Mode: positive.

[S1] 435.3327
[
182.154 -> I=0.03
209.165 -> I=0.29 "C12H21N2O+"
210.149 -> I=0.19 "C12H20NO2+"
226.191 -> I=0.46 "C12H24N3O+"
228.159 -> I=0.06 "C12H22NO3+"
308.270 -> I=0.02
309.254 -> I=0.04
335.244 -> I=0.07 "C18H31N4O2+"
336.228 -> I=1.00 "C18H30N3O3+ loss of C6H13N"
417.322 -> I=0.39 "C24H41N4O2+ loss of H2O"
]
Composition C24H43N4O3+; not identified further. This ion alone may not settle the call. Confidence 0.96. tR 3581 s.

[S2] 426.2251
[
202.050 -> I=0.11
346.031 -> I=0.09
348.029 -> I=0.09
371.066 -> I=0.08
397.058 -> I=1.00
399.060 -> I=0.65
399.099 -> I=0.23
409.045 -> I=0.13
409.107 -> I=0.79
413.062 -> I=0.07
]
Not annotated. tR 3602 s.

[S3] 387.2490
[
227.176 -> I=0.03
228.159 -> I=0.03
242.175 -> I=0.02
331.131 -> I=0.05
337.212 -> I=0.36 "C18H29N2O4+ loss of CH6O2"
355.223 -> I=0.31 "C18H31N2O5+ loss of CH4O"
369.238 -> I=1.00 "C19H33N2O5+ loss of H2O"
]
C19H35N2O6+; most likely C19H34N2O6 as [M+H]+. No structure assigned. Confidence 0.99. tR 3619 s.
Candidates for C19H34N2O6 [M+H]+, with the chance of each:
  COC(=O)CCCCC(=O)NCCCCCCNC(=O)CCCCC(=O)O (in silico): 0.14
  something else: 0.86

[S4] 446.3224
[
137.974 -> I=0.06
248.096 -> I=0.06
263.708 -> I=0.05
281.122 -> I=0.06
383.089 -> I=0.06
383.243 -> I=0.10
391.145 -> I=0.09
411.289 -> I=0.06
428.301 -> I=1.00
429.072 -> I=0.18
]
Unassigned. tR 3669 s.

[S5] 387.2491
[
227.176 -> I=0.03
242.175 -> I=0.02
331.131 -> I=0.05
337.212 -> I=0.32 "C18H29N2O4+ loss of CH6O2"
355.223 -> I=0.31 "C18H31N2O5+ loss of CH4O"
369.238 -> I=1.00 "C19H33N2O5+ loss of H2O"
]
C19H35N2O6+; most likely C19H34N2O6 as [M+H]+. No structure assigned. Confidence 0.99. tR 3682 s.
Candidates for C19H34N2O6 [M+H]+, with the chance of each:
  COC(=O)CCCCC(=O)NCCCCCCNC(=O)CCCCC(=O)O (in silico): 0.14
  something else: 0.86

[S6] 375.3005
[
231.211 -> I=0.17 "C17H27+"
232.214 -> I=0.07
248.237 -> I=0.04 "C17H30N+"
249.221 -> I=0.54 "C17H29O+"
250.225 -> I=0.20
266.248 -> I=1.00 "C17H32NO+"
267.251 -> I=0.40
357.290 -> I=0.27 "C23H37N2O+ loss of H2O"
358.293 -> I=0.14
375.301 -> I=0.18 "C23H39N2O2+ (precursor)"
]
Composition C23H39N2O2+; not identified further. Confidence 0.99. tR 3684 s.

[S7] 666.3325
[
259.118 -> I=0.44 "C12H19O6+"
345.155 -> I=1.00 "C16H25O8+"
363.165 -> I=0.47 "C16H27O9+"
431.192 -> I=0.75 "C20H31O10+"
432.195 -> I=0.38
449.202 -> I=0.69 "C20H33O11+"
450.205 -> I=0.36
517.229 -> I=0.40 "C24H37O12+"
535.239 -> I=0.45 "C24H39O13+"
536.242 -> I=0.41
]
Composition C30H52NO15+; not identified further. Class: Carboxylic acids and derivatives. Confidence 0.91. tR 3711 s.

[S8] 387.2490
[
202.050 -> I=0.02
227.175 -> I=0.03
228.159 -> I=0.02
242.175 -> I=0.02
331.131 -> I=0.07
337.212 -> I=0.36 "C18H29N2O4+ loss of CH6O2"
355.223 -> I=0.30 "C18H31N2O5+ loss of CH4O"
369.238 -> I=1.00 "C19H33N2O5+ loss of H2O"
]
C19H35N2O6+; most likely C19H34N2O6 as [M+H]+. No structure assigned. Confidence 0.99. tR 3743 s.
Candidates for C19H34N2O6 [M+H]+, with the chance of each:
  COC(=O)CCCCC(=O)NCCCCCCNC(=O)CCCCC(=O)O (in silico): 0.14
  something else: 0.86

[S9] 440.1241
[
202.050 -> I=0.21 "C11H8NO3+"
394.082 -> I=0.12 "C23H12N3O4+ loss of C2H6O"
395.067 -> I=0.12
395.124 -> I=0.16 "C24H17N3O3+•"
412.094 -> I=1.00 "C23H14N3O5+ loss of C2H4"
413.077 -> I=0.16
413.094 -> I=0.12
422.114 -> I=0.78 "C25H16N3O4+ loss of H2O"
423.117 -> I=0.12
440.124 -> I=0.65 "C25H18N3O5+ (precursor)"
]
C25H18N3O5+; most likely C25H17N3O5 as [M+H]+. No structure assigned. Confidence 0.91. tR 3768 s.

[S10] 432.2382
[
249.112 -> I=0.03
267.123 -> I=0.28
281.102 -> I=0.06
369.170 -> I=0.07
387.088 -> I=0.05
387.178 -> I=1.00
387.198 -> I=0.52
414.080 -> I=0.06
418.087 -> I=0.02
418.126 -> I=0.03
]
Unassigned. tR 3780 s.

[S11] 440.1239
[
202.051 -> I=0.13 "C11H8NO3+"
265.062 -> I=0.04 "C15H9N2O3+"
331.073 -> I=0.03
366.090 -> I=0.09
394.085 -> I=0.11 "C23H12N3O4+ loss of C2H6O"
395.069 -> I=0.06
412.095 -> I=0.68 "C23H14N3O5+ loss of C2H4"
413.099 -> I=0.02
422.116 -> I=0.46 "C25H16N3O4+ loss of H2O"
440.126 -> I=1.00 "C25H18N3O5+ (precursor)"
]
C25H18N3O5+; most likely C25H17N3O5 as [M+H]+. No structure assigned. Confidence 0.91. tR 3801 s.

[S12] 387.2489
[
227.175 -> I=0.03
281.102 -> I=0.04
331.131 -> I=0.14
337.212 -> I=0.32 "C18H29N2O4+ loss of CH6O2"
355.223 -> I=0.29 "C18H31N2O5+ loss of CH4O"
369.238 -> I=1.00 "C19H33N2O5+ loss of H2O"
369.315 -> I=0.02
]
C19H35N2O6+; most likely C19H34N2O6 as [M+H]+. No structure assigned. Confidence 0.98. tR 3806 s.
Candidates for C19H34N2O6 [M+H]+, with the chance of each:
  COC(=O)CCCCC(=O)NCCCCCCNC(=O)CCCCC(=O)O (in silico): 0.14
  something else: 0.86

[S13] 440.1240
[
202.050 -> I=0.20 "C11H8NO3+"
265.061 -> I=0.06 "C15H9N2O3+"
366.087 -> I=0.09 "C22H12N3O3+ loss of C3H6O2"
394.082 -> I=0.12 "C23H12N3O4+ loss of C2H6O"
395.066 -> I=0.09
395.124 -> I=0.12 "C24H17N3O3+•"
395.300 -> I=0.18
412.093 -> I=1.00 "C23H14N3O5+ loss of C2H4"
422.114 -> I=0.75 "C25H16N3O4+ loss of H2O"
440.124 -> I=0.77 "C25H18N3O5+ (precursor)"
]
C25H18N3O5+; most likely C25H17N3O5 as [M+H]+. No structure assigned. Confidence 0.92. tR 3829 s.

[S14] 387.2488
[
227.175 -> I=0.03
228.160 -> I=0.02
331.130 -> I=0.61
337.212 -> I=0.28 "C18H29N2O4+ loss of CH6O2"
355.223 -> I=0.29 "C18H31N2O5+ loss of CH4O"
369.238 -> I=1.00 "C19H33N2O5+ loss of H2O"
]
C19H35N2O6+; most likely C19H34N2O6 as [M+H]+. No structure assigned. Confidence 0.99. tR 3870 s.
Candidates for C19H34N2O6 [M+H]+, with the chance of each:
  COC(=O)CCCCC(=O)NCCCCCCNC(=O)CCCCC(=O)O (in silico): 0.12
  something else: 0.88

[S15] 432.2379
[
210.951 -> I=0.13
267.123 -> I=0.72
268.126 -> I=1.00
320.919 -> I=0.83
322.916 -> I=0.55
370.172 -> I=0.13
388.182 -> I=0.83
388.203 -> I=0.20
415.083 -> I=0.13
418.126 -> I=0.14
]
Unassigned. tR 3902 s.

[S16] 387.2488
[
227.175 -> I=0.03
228.159 -> I=0.02
331.130 -> I=0.20
337.212 -> I=0.30 "C18H29N2O4+ loss of CH6O2"
355.223 -> I=0.31 "C18H31N2O5+ loss of CH4O"
369.238 -> I=1.00 "C19H33N2O5+ loss of H2O"
]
C19H35N2O6+; most likely C19H34N2O6 as [M+H]+. No structure assigned. Confidence 0.99. tR 3934 s.
Candidates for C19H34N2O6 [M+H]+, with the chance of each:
  COC(=O)CCCCC(=O)NCCCCCCNC(=O)CCCCC(=O)O (in silico): 0.12
  something else: 0.88

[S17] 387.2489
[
210.149 -> I=0.03
227.175 -> I=0.04
228.159 -> I=0.04
242.175 -> I=0.03
331.130 -> I=0.19
337.212 -> I=0.43 "C18H29N2O4+ loss of CH6O2"
355.223 -> I=0.31 "C18H31N2O5+ loss of CH4O"
369.238 -> I=1.00 "C19H33N2O5+ loss of H2O"
]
C19H35N2O6+; most likely C19H34N2O6 as [M+H]+. No structure assigned. Confidence 0.99. tR 3997 s.
Candidates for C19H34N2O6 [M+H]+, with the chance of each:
  COC(=O)CCCCC(=O)NCCCCCCNC(=O)CCCCC(=O)O (in silico): 0.14
  something else: 0.86

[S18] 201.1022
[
94.065 -> I=0.02
108.044 -> I=1.00 "C6H6NO+ (piece *Oc1ccc(N)cc1)"
145.101 -> I=0.02
159.117 -> I=0.02
174.033 -> I=0.11
184.076 -> I=0.11 "C12H10NO+ loss of NH3"
186.029 -> I=0.03
187.028 -> I=0.02
192.044 -> I=0.02
201.102 -> I=0.02 "C12H13N2O+ (precursor)"
]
4,4`-Oxydianiline, Nc1ccc(Oc2ccc(N)cc2)cc1; C12H12N2O, [M+H]+. No standard was run. Confidence 0.92. tR 4004 s.
Candidates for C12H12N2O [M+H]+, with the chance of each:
  4,4`-Oxydianiline, Nc1ccc(Oc2ccc(N)cc2)cc1: 0.92
  something else: 0.08

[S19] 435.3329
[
182.154 -> I=0.03
209.165 -> I=0.29 "C12H21N2O+"
210.149 -> I=0.19 "C12H20NO2+"
226.191 -> I=0.47 "C12H24N3O+"
228.159 -> I=0.06 "C12H22NO3+"
309.254 -> I=0.04
335.244 -> I=0.07 "C18H31N4O2+"
336.228 -> I=1.00 "C18H30N3O3+ loss of C6H13N"
417.322 -> I=0.38 "C24H41N4O2+ loss of H2O"
]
Composition C24H43N4O3+; not identified further. This ion alone may not settle the call. Confidence 0.96. tR 4025 s.

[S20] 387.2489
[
227.175 -> I=0.03
331.130 -> I=0.06
337.212 -> I=0.31 "C18H29N2O4+ loss of CH6O2"
355.223 -> I=0.30 "C18H31N2O5+ loss of CH4O"
369.238 -> I=1.00 "C19H33N2O5+ loss of H2O"
]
C19H35N2O6+; most likely C19H34N2O6 as [M+H]+. No structure assigned. Confidence 0.99. tR 4057 s.
Candidates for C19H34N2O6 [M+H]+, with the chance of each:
  COC(=O)CCCCC(=O)NCCCCCCNC(=O)CCCCC(=O)O (in silico): 0.14
  something else: 0.86

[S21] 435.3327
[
182.154 -> I=0.03
209.165 -> I=0.29 "C12H21N2O+"
210.149 -> I=0.18 "C12H20NO2+"
226.191 -> I=0.46 "C12H24N3O+"
228.159 -> I=0.05 "C12H22NO3+"
309.254 -> I=0.03
335.244 -> I=0.08 "C18H31N4O2+"
336.228 -> I=1.00 "C18H30N3O3+ loss of C6H13N"
417.323 -> I=0.37 "C24H41N4O2+ loss of H2O"
]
Composition C24H43N4O3+; not identified further. This ion alone may not settle the call. Confidence 0.96. tR 4087 s.

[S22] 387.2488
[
227.175 -> I=0.03
331.130 -> I=0.04
337.212 -> I=0.30 "C18H29N2O4+ loss of CH6O2"
355.223 -> I=0.30 "C18H31N2O5+ loss of CH4O"
369.238 -> I=1.00 "C19H33N2O5+ loss of H2O"
]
C19H35N2O6+; most likely C19H34N2O6 as [M+H]+. No structure assigned. Confidence 0.99. tR 4118 s.
Candidates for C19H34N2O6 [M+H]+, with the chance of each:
  COC(=O)CCCCC(=O)NCCCCCCNC(=O)CCCCC(=O)O (in silico): 0.14
  something else: 0.86

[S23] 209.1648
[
83.086 -> I=0.04
96.081 -> I=0.06 "C6H10N+"
100.112 -> I=0.93 "C6H14N+"
110.060 -> I=0.10 "C6H8NO+ loss of C6H13N"
127.087 -> I=0.66 "C6H11N2O+ loss of C6H10"
139.087 -> I=1.00 "C7H11N2O+ loss of C5H10"
192.139 -> I=0.05 "C12H18NO+ loss of NH3"
209.166 -> I=0.02 "C12H21N2O+ (precursor)"
]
C12H21N2O+; most likely C12H20N2O as [M+H]+. No structure assigned. Confidence 0.92. tR 4141 s.

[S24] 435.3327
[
182.154 -> I=0.03
209.165 -> I=0.28 "C12H21N2O+"
210.149 -> I=0.18 "C12H20NO2+"
226.191 -> I=0.46 "C12H24N3O+"
228.159 -> I=0.05 "C12H22NO3+"
308.270 -> I=0.02
309.254 -> I=0.04
335.244 -> I=0.07 "C18H31N4O2+"
336.228 -> I=1.00 "C18H30N3O3+ loss of C6H13N"
417.323 -> I=0.38 "C24H41N4O2+ loss of H2O"
]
Composition C24H43N4O3+; not identified further. This ion alone may not settle the call. Confidence 0.95. tR 4150 s.

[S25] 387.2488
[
227.175 -> I=0.03
337.212 -> I=0.26 "C18H29N2O4+ loss of CH6O2"
355.223 -> I=0.30 "C18H31N2O5+ loss of CH4O"
369.238 -> I=1.00 "C19H33N2O5+ loss of H2O"
]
C19H35N2O6+; most likely C19H34N2O6 as [M+H]+. No structure assigned. Confidence 0.99. tR 4184 s.
Candidates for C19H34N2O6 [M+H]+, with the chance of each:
  COC(=O)CCCCC(=O)NCCCCCCNC(=O)CCCCC(=O)O (in silico): 0.14
  something else: 0.86

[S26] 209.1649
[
82.065 -> I=0.03
83.085 -> I=0.06 "C6H11+"
96.081 -> I=0.05 "C6H10N+"
100.112 -> I=1.00 "C6H14N+"
110.060 -> I=0.10 "C6H8NO+ loss of C6H13N"
127.087 -> I=0.57 "C6H11N2O+ loss of C6H10"
139.087 -> I=0.95 "C7H11N2O+ loss of C5H10"
192.138 -> I=0.04
]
C12H21N2O+; most likely C12H20N2O as [M+H]+. No structure assigned. Confidence 0.92. tR 4201 s.

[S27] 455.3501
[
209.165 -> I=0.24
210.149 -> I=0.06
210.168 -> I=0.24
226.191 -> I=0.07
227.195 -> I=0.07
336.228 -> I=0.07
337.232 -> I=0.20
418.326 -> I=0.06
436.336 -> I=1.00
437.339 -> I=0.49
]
No annotation. tR 4221 s.

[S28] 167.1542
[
83.908 -> I=0.05
117.914 -> I=0.04
122.096 -> I=1.00 "C8H12N+ loss of C2H7N"
124.112 -> I=0.19 "C8H14N+ loss of C2H5N"
126.128 -> I=0.06 "C8H16N+ loss of C2H3N"
127.878 -> I=0.05
136.005 -> I=0.09
139.123 -> I=0.17 "C8H15N2+ loss of C2H4"
142.993 -> I=0.05
150.128 -> I=0.21 "C10H16N+ loss of NH3"
]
Composition C10H19N2+; not identified further. Confidence 1.00. tR 4235 s.

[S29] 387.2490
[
227.175 -> I=0.02
337.212 -> I=0.27 "C18H29N2O4+ loss of CH6O2"
355.223 -> I=0.29 "C18H31N2O5+ loss of CH4O"
369.080 -> I=0.02
369.238 -> I=1.00 "C19H33N2O5+ loss of H2O"
]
C19H35N2O6+; most likely C19H34N2O6 as [M+H]+. No structure assigned. Confidence 0.99. tR 4244 s.
Candidates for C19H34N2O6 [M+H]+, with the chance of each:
  COC(=O)CCCCC(=O)NCCCCCCNC(=O)CCCCC(=O)O (in silico): 0.14
  something else: 0.86

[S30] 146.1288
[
72.081 -> I=0.04 "C4H10N+ loss of C2H6N2O"
99.984 -> I=0.03
114.091 -> I=0.03
117.959 -> I=0.04
117.995 -> I=0.40
118.019 -> I=0.09
128.118 -> I=0.12 "C6H14N3+ loss of H2O"
129.024 -> I=0.07
129.102 -> I=1.00 "C6H13N2O+ loss of NH3"
136.006 -> I=0.03
]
C6H16N3O+; most likely C6H15N3O as [M+H]+. No structure assigned. Confidence 0.91. tR 4304 s.
Candidates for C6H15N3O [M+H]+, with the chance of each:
  2-amino-N-(4-aminobutyl)acetamide, NCCCCNC(=O)CN: 0.15
  3-amino-N-(3-aminopropyl)propanamide, NCCCNC(=O)CCN: 0.03
  something else: 0.82

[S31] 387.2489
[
227.176 -> I=0.02
337.212 -> I=0.23 "C18H29N2O4+ loss of CH6O2"
355.223 -> I=0.29 "C18H31N2O5+ loss of CH4O"
369.080 -> I=0.04
369.238 -> I=1.00 "C19H33N2O5+ loss of H2O"
]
C19H35N2O6+; most likely C19H34N2O6 as [M+H]+. No structure assigned. Confidence 0.99. tR 4306 s.
Candidates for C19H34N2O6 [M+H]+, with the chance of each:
  COC(=O)CCCCC(=O)NCCCCCCNC(=O)CCCCC(=O)O (in silico): 0.14
  something else: 0.86

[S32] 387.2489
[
337.212 -> I=0.21 "C18H29N2O4+ loss of CH6O2"
355.223 -> I=0.26 "C18H31N2O5+ loss of CH4O"
369.080 -> I=0.06
369.238 -> I=1.00 "C19H33N2O5+ loss of H2O"
]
C19H35N2O6+; most likely C19H34N2O6 as [M+H]+. No structure assigned. Confidence 0.99. tR 4368 s.
Candidates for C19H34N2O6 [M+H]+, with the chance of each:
  COC(=O)CCCCC(=O)NCCCCCCNC(=O)CCCCC(=O)O (in silico): 0.14
  something else: 0.86

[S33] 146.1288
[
72.081 -> I=0.03
89.964 -> I=0.02
99.984 -> I=0.03
117.959 -> I=0.05
117.995 -> I=0.45
118.019 -> I=0.13
128.118 -> I=0.09 "C6H14N3+ loss of H2O"
129.024 -> I=0.08
129.102 -> I=1.00 "C6H13N2O+ loss of NH3"
136.006 -> I=0.05
]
C6H16N3O+; most likely C6H15N3O as [M+H]+. No structure assigned. Confidence 0.91. tR 4425 s.
Candidates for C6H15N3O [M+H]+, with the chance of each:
  2-amino-N-(4-aminobutyl)acetamide, NCCCCNC(=O)CN: 0.15
  3-amino-N-(3-aminopropyl)propanamide, NCCCNC(=O)CCN: 0.03
  something else: 0.82

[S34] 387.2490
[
337.212 -> I=0.23 "C18H29N2O4+ loss of CH6O2"
355.223 -> I=0.27 "C18H31N2O5+ loss of CH4O"
369.080 -> I=0.09
369.238 -> I=1.00 "C19H33N2O5+ loss of H2O"
]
C19H35N2O6+; most likely C19H34N2O6 as [M+H]+. No structure assigned. Confidence 0.99. tR 4429 s.
Candidates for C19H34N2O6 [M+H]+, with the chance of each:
  COC(=O)CCCCC(=O)NCCCCCCNC(=O)CCCCC(=O)O (in silico): 0.14
  something else: 0.86

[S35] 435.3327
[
182.154 -> I=0.02
209.165 -> I=0.22 "C12H21N2O+"
210.149 -> I=0.16 "C12H20NO2+"
226.192 -> I=0.43 "C12H24N3O+"
228.160 -> I=0.05 "C12H22NO3+"
309.254 -> I=0.03
335.244 -> I=0.06 "C18H31N4O2+"
336.228 -> I=1.00 "C18H30N3O3+ loss of C6H13N"
417.323 -> I=0.34 "C24H41N4O2+ loss of H2O"
]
Composition C24H43N4O3+; not identified further. This ion alone may not settle the call. Confidence 0.95. tR 4457 s.

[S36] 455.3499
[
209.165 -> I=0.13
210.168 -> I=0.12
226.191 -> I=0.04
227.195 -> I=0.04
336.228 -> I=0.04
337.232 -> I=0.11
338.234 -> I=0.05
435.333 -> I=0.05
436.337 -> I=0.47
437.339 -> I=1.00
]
Not annotated. tR 4465 s.

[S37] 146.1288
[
99.985 -> I=0.03
114.091 -> I=0.02
117.959 -> I=0.04
117.995 -> I=0.45
118.019 -> I=0.11
120.024 -> I=0.05
128.118 -> I=0.13 "C6H14N3+ loss of H2O"
129.023 -> I=0.08
129.102 -> I=1.00 "C6H13N2O+ loss of NH3"
136.005 -> I=0.04
]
C6H16N3O+; most likely C6H15N3O as [M+H]+. No structure assigned. Confidence 0.92. tR 4488 s.
Candidates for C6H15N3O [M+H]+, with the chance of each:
  2-amino-N-(4-aminobutyl)acetamide, NCCCCNC(=O)CN: 0.15
  3-amino-N-(3-aminopropyl)propanamide, NCCCNC(=O)CCN: 0.03
  something else: 0.82

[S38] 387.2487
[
337.212 -> I=0.21 "C18H29N2O4+ loss of CH6O2"
355.223 -> I=0.29 "C18H31N2O5+ loss of CH4O"
369.080 -> I=0.11
369.238 -> I=1.00 "C19H33N2O5+ loss of H2O"
]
C19H35N2O6+; most likely C19H34N2O6 as [M+H]+. No structure assigned. Confidence 0.99. tR 4493 s.
Candidates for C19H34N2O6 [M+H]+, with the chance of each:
  COC(=O)CCCCC(=O)NCCCCCCNC(=O)CCCCC(=O)O (in silico): 0.14
  something else: 0.86

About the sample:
Source given for the study: environmental samples
Acquired on: LTQ Orbitrap Velos Pro
Setting: East Elk stream
Microcosm type: biotic
Treatment: DBNPA biocide
Health: hydraulic fracturing unimpacted
Material: stream water
Time: day 7
Study: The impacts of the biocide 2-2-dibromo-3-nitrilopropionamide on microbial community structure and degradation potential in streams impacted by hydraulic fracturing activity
